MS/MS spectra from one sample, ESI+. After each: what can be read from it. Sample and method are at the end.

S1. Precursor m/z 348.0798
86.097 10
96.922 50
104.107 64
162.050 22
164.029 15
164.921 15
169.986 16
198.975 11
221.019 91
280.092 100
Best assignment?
Peaks explained: 221.019 C10H6FN2OS+, 164.029 C4H7FN3OS+, 162.050 C5H9FN3S+. Formula only (level 4): ion C16H15FN3O3S+; adduct uncertain. Retention time: 0.3 min.

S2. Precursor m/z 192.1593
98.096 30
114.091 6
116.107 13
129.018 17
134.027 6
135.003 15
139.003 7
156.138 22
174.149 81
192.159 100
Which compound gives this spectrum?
Neutral losses: H2O (water) to 174.149, H4O2 (two waters) to 156.138. Level 3: C9H21NO3 | [M+H]+ | Triisopropanolamine or isomer | CC(O)CN(CC(C)O)CC(C)O. Retention time: 0.3 min.

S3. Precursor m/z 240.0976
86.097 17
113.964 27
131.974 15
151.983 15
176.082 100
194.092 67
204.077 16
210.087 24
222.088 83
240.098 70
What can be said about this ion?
Peaks explained: 222.088 C10H12N3O3+, 210.087 C9H12N3O3+, 194.092 C9H12N3O2+, 176.082 C9H10N3O+. Ion formula C10H14N3O4+; adduct and structure open. Retention time: 0.4 min.

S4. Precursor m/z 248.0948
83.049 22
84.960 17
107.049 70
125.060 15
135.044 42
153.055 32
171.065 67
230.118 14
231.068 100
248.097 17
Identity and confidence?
Main product ions: 231.068 C10H15O4S+, 107.049 C7H7O+. Ion formula C10H18NO4S+; adduct and structure open. Retention time: 0.7 min.

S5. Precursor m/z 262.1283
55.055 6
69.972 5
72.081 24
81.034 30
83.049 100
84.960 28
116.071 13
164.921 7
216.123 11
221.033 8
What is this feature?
Likely formula C11H19NO6 ([M+H]+, ion C11H20NO6+). Retention time: 0.7 min.

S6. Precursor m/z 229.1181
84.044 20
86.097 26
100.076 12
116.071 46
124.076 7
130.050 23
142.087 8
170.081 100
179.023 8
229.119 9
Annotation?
Peaks explained: 170.081 C8H12NO3+, 130.050 C5H8NO3+, 116.071 C5H10NO2+, 100.076 C5H10NO+, 86.097 C5H12N+, 84.044 C4H6NO+. Likely formula C10H16N2O4 ([M+H]+, ion C10H17N2O4+). Retention time: 1.0 min.

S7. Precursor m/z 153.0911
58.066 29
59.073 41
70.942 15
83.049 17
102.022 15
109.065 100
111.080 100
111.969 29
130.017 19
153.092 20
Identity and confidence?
Fragments: 111.080 C7H11O+, 109.065 C7H9O+, 83.049 C5H7O+. Ion formula C9H13O2+; adduct and structure open. Retention time: 1.6 min.
Candidates for C9H12O2 [M+H]+, with the chance of each: Cc1ccc(C(C)CC=O)o1 26%; other 74%

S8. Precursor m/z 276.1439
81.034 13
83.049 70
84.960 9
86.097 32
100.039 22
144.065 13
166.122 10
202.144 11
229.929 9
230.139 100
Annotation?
Fragment formulas: 230.139 C11H20NO4+, 144.065 C6H10NO3+, 100.039 C4H6NO2+, 86.097 C5H12N+, 83.049 C5H7O+, 81.034 C5H5O+. Likely formula C12H21NO6 ([M+H]+, ion C12H22NO6+). Retention time: 1.8 min.

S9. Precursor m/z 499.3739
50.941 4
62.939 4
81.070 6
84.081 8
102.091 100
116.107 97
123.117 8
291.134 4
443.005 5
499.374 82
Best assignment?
Fragment formulas: 116.107 C6H14NO+, 102.091 C5H12NO+. Likely formula C27H50N2O6 ([M+H]+, ion C27H51N2O6+). Retention time: 2.2 min.

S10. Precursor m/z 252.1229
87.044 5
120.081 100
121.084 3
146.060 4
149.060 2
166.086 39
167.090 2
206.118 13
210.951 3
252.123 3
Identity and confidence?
Fragment formulas: 206.118 C12H16NO2+, 166.086 C9H12NO2+, 149.060 C9H9O2+, 146.060 C9H8NO+, 120.081 C8H10N+, 87.044 C4H7O2+. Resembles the [M+H]+ spectrum of 3-hydroxypentanoyl phenylalanine (CCC(O)CC(=O)NC(Cc1ccccc1)C(=O)O, m/z 266.1387); the precursor differs by -CH2. So [M+H]+ of C13H17NO4. Probably one CH2 fewer (demethylated form or lower homolog); the site is not known. Retention time: 2.7 min.

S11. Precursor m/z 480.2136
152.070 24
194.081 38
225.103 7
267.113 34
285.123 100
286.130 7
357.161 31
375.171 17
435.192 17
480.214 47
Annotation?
Peaks explained: 357.161 C23H21N2O2+, 285.123 C16H17N2O3+, 267.113 C16H15N2O2+, 194.081 C10H12NO3+. Likely formula C26H29N3O6 ([M+H]+, ion C26H30N3O6+). Class: Tetrapyrroles and derivatives. Retention time: 3.0 min.
Candidates for C26H29N3O6 [M+H]+, with the chance of each: C=CC1=C(C)C(=Cc2[nH]c(Cc3[nH]c(C=O)c(C)c3CCC(=O)O)c(CCC(=O)O)c2C)NC1=O 11%; C=CC1=C(C)C(=O)NC1=Cc1[nH]c(Cc2[nH]c(C=O)c(C)c2CCC(=O)O)c(CCC(=O)O)c1C 9%; other 80%

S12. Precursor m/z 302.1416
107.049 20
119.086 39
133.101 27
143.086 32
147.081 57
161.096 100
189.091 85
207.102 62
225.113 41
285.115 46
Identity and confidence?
Fragment formulas: 189.091 C12H13O2+, 161.096 C11H13O+. Ion formula C14H24NO4S+; adduct and structure open. Retention time: 3.1 min.

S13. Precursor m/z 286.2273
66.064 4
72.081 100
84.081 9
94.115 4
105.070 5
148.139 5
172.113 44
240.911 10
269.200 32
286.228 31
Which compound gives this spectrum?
Fragment formulas: 172.113 C12H14N+, 72.081 C4H10N+. Likely formula C18H27N3 ([M+H]+, ion C18H28N3+). Retention time: 3.1 min.

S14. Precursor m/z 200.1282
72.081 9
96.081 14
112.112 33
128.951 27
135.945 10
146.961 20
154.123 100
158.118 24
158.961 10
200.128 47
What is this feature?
Fragments: 158.118 C8H16NO2+, 154.123 C9H16NO+, 112.112 C7H14N+, 96.081 C6H10N+, 72.081 C4H10N+. Likely formula C10H17NO3 ([M+H]+, ion C10H18NO3+). Retention time: 3.4 min.

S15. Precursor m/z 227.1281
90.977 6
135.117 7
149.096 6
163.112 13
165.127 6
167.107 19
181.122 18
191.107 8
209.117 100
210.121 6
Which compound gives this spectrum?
Fragment formulas: 209.117 C12H17O3+, 191.107 C12H15O2+, 181.122 C11H17O2+, 167.107 C10H15O2+, 163.112 C11H15O+, 135.117 C10H15+. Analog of Loliolide (CC1(C)CC(O)CC2(C)OC(=O)C=C12); mass difference +30.0106, +CH2O. Likely C12H18O4, observed as [M+H]+. The scaffold is a hypothesis. Retention time: 3.5 min.

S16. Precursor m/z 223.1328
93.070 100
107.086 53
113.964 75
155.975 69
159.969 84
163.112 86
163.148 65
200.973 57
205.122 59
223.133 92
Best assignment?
Fragment formulas: 205.122 C13H17O2+, 163.112 C11H15O+, 107.086 C8H11+, 93.070 C7H9+. Ion formula C13H19O3+; adduct and structure open. Retention time: 4.1 min.

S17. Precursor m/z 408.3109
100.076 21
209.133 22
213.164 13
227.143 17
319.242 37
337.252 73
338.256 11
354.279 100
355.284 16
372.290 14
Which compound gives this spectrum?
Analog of glycocholic acid (CC(CCC(=O)NCC(=O)O)C1CCC2C3C(O)CC4CC(O)CCC4(C)C3CC(O)C12C); mass difference -58.0055, -C2H2O2. Formula C24H41NO4, [M+H]+. The scaffold is a hypothesis. Retention time: 4.5 min.

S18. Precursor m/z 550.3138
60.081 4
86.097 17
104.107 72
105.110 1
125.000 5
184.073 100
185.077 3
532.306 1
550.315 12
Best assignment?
Peaks explained: 184.073 C5H15NO4P+, 125.000 C2H6O4P+, 104.107 C5H14NO+, 86.097 C5H12N+. Ion formula C26H49NO9P+; adduct and structure open. Retention time: 4.8 min.

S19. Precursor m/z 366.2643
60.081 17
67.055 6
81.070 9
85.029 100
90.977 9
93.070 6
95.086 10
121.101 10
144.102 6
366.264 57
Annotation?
Main product ions: 121.101 C9H13+, 85.029 C4H5O2+, 60.081 C3H10N+. Ion formula C21H36NO4+; adduct and structure open. Retention time: 5.0 min.

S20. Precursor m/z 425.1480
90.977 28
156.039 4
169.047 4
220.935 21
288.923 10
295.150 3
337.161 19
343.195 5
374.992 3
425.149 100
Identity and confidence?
No confident match or formula. Retention time: 5.5 min.
